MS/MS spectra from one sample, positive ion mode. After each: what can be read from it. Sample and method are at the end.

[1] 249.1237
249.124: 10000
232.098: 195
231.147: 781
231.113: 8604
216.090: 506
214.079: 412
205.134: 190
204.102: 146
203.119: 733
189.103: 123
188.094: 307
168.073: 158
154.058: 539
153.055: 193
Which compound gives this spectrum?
Likely formula C13H16N2O3 ([M+H]+, ion C13H17N2O3+). (p = 0.90). Retention time: 40 s.
Ranked candidates for C13H16N2O3 [M+H]+: 5% Cc1c(N)c(O)c2c(C)c3n(c2c1O)CCC3O; 5% Cc1c(CO)c2c(n1C)C(=O)C=C(N(C)C)C2=O; 3% CC1=C(N2CC2)C(=O)C(CCO)=C(N2CC2)C1=O; 87% none of these
Fragment ions: m/z 203.119 C12H15N2O+ (CH2O2 lost); m/z 231.113 C13H15N2O2+ (H2O lost); m/z 249.124 precursor

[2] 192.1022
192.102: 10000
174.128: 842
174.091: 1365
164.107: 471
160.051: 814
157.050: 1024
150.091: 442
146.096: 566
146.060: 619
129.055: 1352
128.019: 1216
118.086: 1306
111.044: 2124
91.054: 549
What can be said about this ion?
The ion is C11H14NO2+. (p = 0.98). Retention time: 39 s.
Fragment ions: m/z 91.054 C7H7+; m/z 111.044 C6H7O2+ (C5H7N lost); m/z 146.060 C9H8NO+ (C2H6O lost); m/z 146.096 C10H12N+ (CH2O2 lost); m/z 150.091 C9H12NO+ (C2H2O lost); m/z 164.107 C10H14NO+ (CO lost); m/z 174.091 C11H12NO+ (H2O lost); m/z 192.102 precursor

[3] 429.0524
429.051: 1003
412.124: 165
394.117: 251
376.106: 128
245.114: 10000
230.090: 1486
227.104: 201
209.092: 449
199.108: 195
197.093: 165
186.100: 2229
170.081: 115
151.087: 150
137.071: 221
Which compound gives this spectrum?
Unassigned. Retention time: 40 s.

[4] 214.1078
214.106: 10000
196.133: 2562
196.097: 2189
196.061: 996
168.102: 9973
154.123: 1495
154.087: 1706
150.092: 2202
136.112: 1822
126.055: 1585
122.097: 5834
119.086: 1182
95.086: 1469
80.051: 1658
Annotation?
[M+H]+ of C10H15NO4. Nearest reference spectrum kainic acid, C=C(C)C1CNC(C(=O)O)C1CC(=O)O; the fit is partial, so an isomer is as likely. Belongs to Carboxylic acids and derivatives. Retention time: 38 s.
Fragment ions: m/z 95.086 C7H11+; m/z 122.097 C8H12N+ (C2H4O4 lost); m/z 126.055 C6H8NO2+ (C4H8O2 lost); m/z 150.092 C9H12NO+ (CH2O2 + H2O lost); m/z 154.087 C8H12NO2+ (C2H4O2 lost); m/z 168.102 C9H14NO2+ (CH2O2 lost); m/z 196.097 C10H14NO3+ (H2O lost); m/z 214.106 precursor

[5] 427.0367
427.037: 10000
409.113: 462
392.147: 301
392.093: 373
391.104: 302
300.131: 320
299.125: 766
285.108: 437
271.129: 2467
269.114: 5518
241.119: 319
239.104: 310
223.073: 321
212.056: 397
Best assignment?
Not annotated. Retention time: 39 s.

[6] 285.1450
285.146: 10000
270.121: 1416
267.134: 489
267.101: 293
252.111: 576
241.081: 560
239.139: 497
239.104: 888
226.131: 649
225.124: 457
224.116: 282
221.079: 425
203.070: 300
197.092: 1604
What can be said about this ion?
Likely formula C13H20N2O5 ([M+H]+, ion C13H21N2O5+). Class: Carboxylic acids and derivatives. (p = 0.94). Retention time: 39 s.
Ranked candidates for C13H20N2O5 [M+H]+: 15% Palythene, CC=CNC1=C(OC)C(=NCC(=O)O)CC(O)(CO)C1; 85% none of these
Fragment ions: m/z 197.092 C9H13N2O3+ (C4H8O2 lost); m/z 203.070 C12H11O3+ (CH10N2O2 lost); m/z 224.116 C11H16N2O3+•; m/z 225.124 C11H17N2O3+ (C2H4O2 lost); m/z 226.131 C11H18N2O3+•; m/z 239.139 C12H19N2O3+ (CH2O2 lost); m/z 241.081 C10H13N2O5+ (C3H8 lost); m/z 252.111 C12H16N2O4+•; m/z 267.134 C13H19N2O4+ (H2O lost); m/z 270.121 C12H18N2O5+•; m/z 285.146 precursor

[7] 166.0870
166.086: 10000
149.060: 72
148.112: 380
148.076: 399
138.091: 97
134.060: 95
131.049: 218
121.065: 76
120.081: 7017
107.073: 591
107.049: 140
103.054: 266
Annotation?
The ion is C9H12NO2+. Class: Carboxylic acids and derivatives. (p = 1.00). Retention time: 37 s.
Ranked candidates for C9H11NO2 [M+H]+: 30% Phenylalanine, NC(Cc1ccccc1)C(=O)O; 70% none of these
Fragment ions: m/z 120.081 C8H10N+ (CH2O2 lost); m/z 148.076 C9H10NO+ (H2O lost); m/z 166.086 precursor

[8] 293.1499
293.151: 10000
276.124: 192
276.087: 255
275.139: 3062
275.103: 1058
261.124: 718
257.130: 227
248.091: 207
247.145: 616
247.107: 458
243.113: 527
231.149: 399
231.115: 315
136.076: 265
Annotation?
The ion is C15H21N2O4+. (p = 1.00). Retention time: 40 s.
Fragment ions: m/z 136.076 C8H10NO+; m/z 231.149 C14H19N2O+ (CH2O3 lost); m/z 243.113 C14H15N2O2+ (CH6O2 lost); m/z 247.107 C13H15N2O3+ (C2H6O lost); m/z 247.145 C14H19N2O2+ (CH2O2 lost); m/z 248.091 C13H14NO4+ (C2H7N lost); m/z 261.124 C14H17N2O3+ (CH4O lost); m/z 275.139 C15H19N2O3+ (H2O lost); m/z 276.124 C15H18NO4+ (NH3 lost); m/z 293.151 precursor

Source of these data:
Source given for the study: environmental samples
Instrument: Q Exactive
This injection: material: surface seawater dissolved organic matter; extract: solid phase extraction (PPL); setting: pier surface seawater
Study: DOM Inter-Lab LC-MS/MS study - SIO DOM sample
